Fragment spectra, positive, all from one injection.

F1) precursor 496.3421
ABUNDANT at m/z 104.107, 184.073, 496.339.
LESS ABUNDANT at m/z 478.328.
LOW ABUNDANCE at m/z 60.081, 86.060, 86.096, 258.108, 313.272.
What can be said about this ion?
LPC 16:0, C24H50NO7P, [M+H]+ (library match). Class: lysophosphatidylcholine.
Peak formulas, by exact mass: 60.081 C3H10N+; 86.096 C5H12N+; 104.107 C5H14NO+; 184.073 C5H15NO4P+; 478.328 C24H49NO6P+ (loss of H2O); 496.339 precursor

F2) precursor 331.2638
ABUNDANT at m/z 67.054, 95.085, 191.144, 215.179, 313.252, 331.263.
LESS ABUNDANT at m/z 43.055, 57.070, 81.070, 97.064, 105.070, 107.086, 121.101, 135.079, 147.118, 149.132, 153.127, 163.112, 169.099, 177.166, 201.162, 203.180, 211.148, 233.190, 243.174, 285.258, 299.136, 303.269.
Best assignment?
Composition C22H35O2+; not identified further. Confidence 0.97.
Possible structures for C22H34O2 [M+H]+ (probability): CC1CCC(C(C)C)C(=O)C1=CC=C1C(=O)C(C(C)C)CCC1C, p=0.10; CC1=C2CC3CC4(CCCC4)C(CCCCO)C2(CC1=O)C3(C)C, p=0.06; CC(C)C1=C(C2=C(C(C)C)C(=O)CC(C)(C)C2)CC(C)(C)CC1=O, p=0.05; other, p=0.79
Peak formulas, by exact mass: 43.055 C3H7+; 57.070 C4H9+; 67.054 C5H7+; 81.070 C6H9+; 95.085 C7H11+; 97.064 C6H9O+; 105.070 C8H9+; 107.086 C8H11+; 121.101 C9H13+; 135.079 C9H11O+; 149.132 C11H17+; 153.127 C10H17O+; 163.112 C11H15O+; 215.179 C16H23+; 233.190 C16H25O+ (loss of C6H10O); 243.174 C17H23O+ (loss of C5H12O); 285.258 C21H33+ (loss of CH2O2); 303.269 C21H35O+ (loss of CO); 313.252 C22H33O+ (loss of H2O); 331.263 precursor

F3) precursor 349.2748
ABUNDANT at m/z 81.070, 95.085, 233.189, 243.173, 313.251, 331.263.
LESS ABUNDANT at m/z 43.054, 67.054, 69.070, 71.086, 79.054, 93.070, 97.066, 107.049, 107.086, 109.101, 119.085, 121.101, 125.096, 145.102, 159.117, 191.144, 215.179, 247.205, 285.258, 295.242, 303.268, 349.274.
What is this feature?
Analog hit: Prostaglandin A1 | CCCCCC(O)C=CC1C=CC(=O)C1CCCCCCC(=O)O | [M+H-H2O]+ | delta +30.0470 | +C2H6. Ion formula C22H37O3+. The scaffold is a hypothesis.
Peak formulas, by exact mass: 67.054 C5H7+; 69.070 C5H9+; 79.054 C6H7+; 81.070 C6H9+; 93.070 C7H9+; 95.085 C7H11+; 107.049 C7H7O+; 107.086 C8H11+; 109.101 C8H13+; 119.085 C9H11+; 121.101 C9H13+; 125.096 C8H13O+; 145.102 C11H13+; 159.117 C12H15+; 191.144 C13H19O+; 215.179 C16H23+; 233.189 C16H25O+; 285.258 C21H33+ (loss of CH2O2 + H2O); 303.268 C21H35O+ (loss of CH2O2); 313.251 C22H33O+ (loss of 2 H2O); 331.263 C22H35O2+ (loss of H2O); 349.274 precursor

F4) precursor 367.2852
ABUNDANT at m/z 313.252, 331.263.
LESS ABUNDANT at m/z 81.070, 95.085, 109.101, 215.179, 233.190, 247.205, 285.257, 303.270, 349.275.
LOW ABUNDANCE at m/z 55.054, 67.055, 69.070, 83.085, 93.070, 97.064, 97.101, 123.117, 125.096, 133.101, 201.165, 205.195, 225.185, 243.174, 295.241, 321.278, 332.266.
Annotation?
Composition C22H39O4+; not identified further. Confidence 0.98.
Peak formulas, by exact mass: 55.054 C4H7+; 67.055 C5H7+; 69.070 C5H9+; 81.070 C6H9+; 83.085 C6H11+; 93.070 C7H9+; 95.085 C7H11+; 97.064 C6H9O+; 97.101 C7H13+; 109.101 C8H13+; 123.117 C9H15+; 125.096 C8H13O+; 133.101 C10H13+; 205.195 C15H25+; 225.185 C14H25O2+; 233.190 C16H25O+; 247.205 C17H27O+; 285.257 C21H33+ (loss of CH6O4); 295.241 C22H31+ (loss of H8O4); 313.252 C22H33O+ (loss of 3 H2O); 321.278 C21H37O2+ (loss of CH2O2); 331.263 C22H35O2+ (loss of 2 H2O)

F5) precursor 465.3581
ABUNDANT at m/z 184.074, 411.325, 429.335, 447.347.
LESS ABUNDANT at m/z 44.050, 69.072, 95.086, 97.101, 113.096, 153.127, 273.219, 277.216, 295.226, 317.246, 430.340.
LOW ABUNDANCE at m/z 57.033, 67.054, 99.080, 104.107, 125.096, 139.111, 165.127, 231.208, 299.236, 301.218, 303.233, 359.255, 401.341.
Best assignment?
Formula only (level 4): ion C28H49O5+; adduct uncertain.
Peak formulas, by exact mass: 57.033 C3H5O+; 67.054 C5H7+; 95.086 C7H11+; 97.101 C7H13+; 99.080 C6H11O+; 113.096 C7H13O+; 125.096 C8H13O+; 139.111 C9H15O+; 153.127 C10H17O+; 165.127 C11H17O+; 277.216 C18H29O2+; 295.226 C18H31O3+; 317.246 C21H33O2+; 401.341 C27H45O2+ (loss of CH2O2 + H2O); 411.325 C28H43O2+ (loss of 3 H2O); 429.335 C28H45O3+ (loss of 2 H2O); 447.347 C28H47O4+ (loss of H2O)

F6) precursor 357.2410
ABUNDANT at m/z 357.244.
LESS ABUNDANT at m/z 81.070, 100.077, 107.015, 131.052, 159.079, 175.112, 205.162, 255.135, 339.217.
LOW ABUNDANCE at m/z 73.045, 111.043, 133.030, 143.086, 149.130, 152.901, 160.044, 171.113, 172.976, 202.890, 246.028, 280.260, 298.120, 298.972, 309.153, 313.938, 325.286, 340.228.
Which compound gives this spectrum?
Unknown.

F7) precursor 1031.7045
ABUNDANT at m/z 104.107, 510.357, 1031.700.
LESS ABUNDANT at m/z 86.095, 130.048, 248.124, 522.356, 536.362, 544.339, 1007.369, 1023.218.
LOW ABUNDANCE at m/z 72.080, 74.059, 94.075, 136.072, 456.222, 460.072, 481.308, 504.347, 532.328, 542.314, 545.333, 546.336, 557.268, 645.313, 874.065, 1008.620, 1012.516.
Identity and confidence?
No confident match or formula.

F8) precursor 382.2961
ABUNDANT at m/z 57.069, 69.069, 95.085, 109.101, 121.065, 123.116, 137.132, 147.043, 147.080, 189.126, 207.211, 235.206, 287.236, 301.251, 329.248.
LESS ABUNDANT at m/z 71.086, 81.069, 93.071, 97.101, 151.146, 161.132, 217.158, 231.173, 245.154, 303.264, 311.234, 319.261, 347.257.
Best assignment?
Likely formula C22H36O4 ([M+NH4]+, ion C22H40NO4+). Confidence 0.97.
Peak formulas, by exact mass: 57.069 C4H9+; 69.069 C5H9+; 71.086 C5H11+; 81.069 C6H9+; 93.071 C7H9+; 95.085 C7H11+; 97.101 C7H13+; 109.101 C8H13+; 121.065 C8H9O+; 123.116 C9H15+; 137.132 C10H17+; 147.043 C9H7O2+; 147.080 C10H11O+; 161.132 C12H17+; 189.126 C13H17O+; 207.211 C15H27+; 235.206 C16H27O+; 287.236 C20H31O+ (loss of C2H9NO3); 301.251 C21H33O+ (loss of CH7NO3); 329.248 C22H33O2+ (loss of 2 H2O + NH3); 347.257 C22H35O3+ (loss of H2O + NH3)

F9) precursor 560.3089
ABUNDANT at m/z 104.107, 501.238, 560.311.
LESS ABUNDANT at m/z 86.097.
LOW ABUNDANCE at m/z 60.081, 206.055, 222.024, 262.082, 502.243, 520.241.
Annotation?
Not annotated.

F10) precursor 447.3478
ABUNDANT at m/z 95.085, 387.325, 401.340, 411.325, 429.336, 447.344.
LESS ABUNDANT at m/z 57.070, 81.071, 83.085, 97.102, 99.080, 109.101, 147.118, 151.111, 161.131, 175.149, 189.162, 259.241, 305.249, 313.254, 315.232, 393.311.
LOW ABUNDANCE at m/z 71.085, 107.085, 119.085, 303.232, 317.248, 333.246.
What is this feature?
Composition C28H47O4+; not identified further. Confidence 0.99.
Peak formulas, by exact mass: 57.070 C4H9+; 71.085 C5H11+; 81.071 C6H9+; 83.085 C6H11+; 95.085 C7H11+; 97.102 C7H13+; 99.080 C6H11O+; 107.085 C8H11+; 109.101 C8H13+; 119.085 C9H11+; 147.118 C11H15+; 151.111 C10H15O+; 259.241 C19H31+; 303.232 C20H31O2+; 315.232 C21H31O2+; 387.325 C26H43O2+ (loss of C2H4O2); 401.340 C27H45O2+ (loss of CH2O2); 411.325 C28H43O2+ (loss of 2 H2O); 429.336 C28H45O3+ (loss of H2O); 447.344 precursor

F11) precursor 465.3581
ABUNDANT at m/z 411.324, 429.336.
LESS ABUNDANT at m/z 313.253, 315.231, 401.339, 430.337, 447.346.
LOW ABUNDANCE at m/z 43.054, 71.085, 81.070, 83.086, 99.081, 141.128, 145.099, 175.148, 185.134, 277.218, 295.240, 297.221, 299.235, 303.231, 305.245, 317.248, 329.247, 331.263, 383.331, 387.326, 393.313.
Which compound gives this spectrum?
Composition C28H49O5+; not identified further. Confidence 0.96.
Peak formulas, by exact mass: 43.054 C3H7+; 71.085 C5H11+; 81.070 C6H9+; 83.086 C6H11+; 99.081 C6H11O+; 141.128 C9H17O+; 303.231 C20H31O2+; 317.248 C21H33O2+; 331.263 C22H35O2+; 383.331 C27H43O+ (loss of CH6O4); 387.326 C26H43O2+ (loss of C2H6O3); 411.324 C28H43O2+ (loss of 3 H2O); 429.336 C28H45O3+ (loss of 2 H2O); 447.346 C28H47O4+ (loss of H2O)

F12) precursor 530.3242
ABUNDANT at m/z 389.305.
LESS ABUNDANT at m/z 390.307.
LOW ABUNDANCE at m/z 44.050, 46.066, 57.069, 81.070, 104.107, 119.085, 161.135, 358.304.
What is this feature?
lysophosphatidylethanolamine; LPE 22:4; C27H48NO7P; [M+H]+.
Peak formulas, by exact mass: 44.050 C2H6N+; 389.305 C25H41O3+

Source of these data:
Sample origin: Homo sapiens
Instrument: 6545 Q-TOF LC/MS
Dose: 15 uL injection
Project: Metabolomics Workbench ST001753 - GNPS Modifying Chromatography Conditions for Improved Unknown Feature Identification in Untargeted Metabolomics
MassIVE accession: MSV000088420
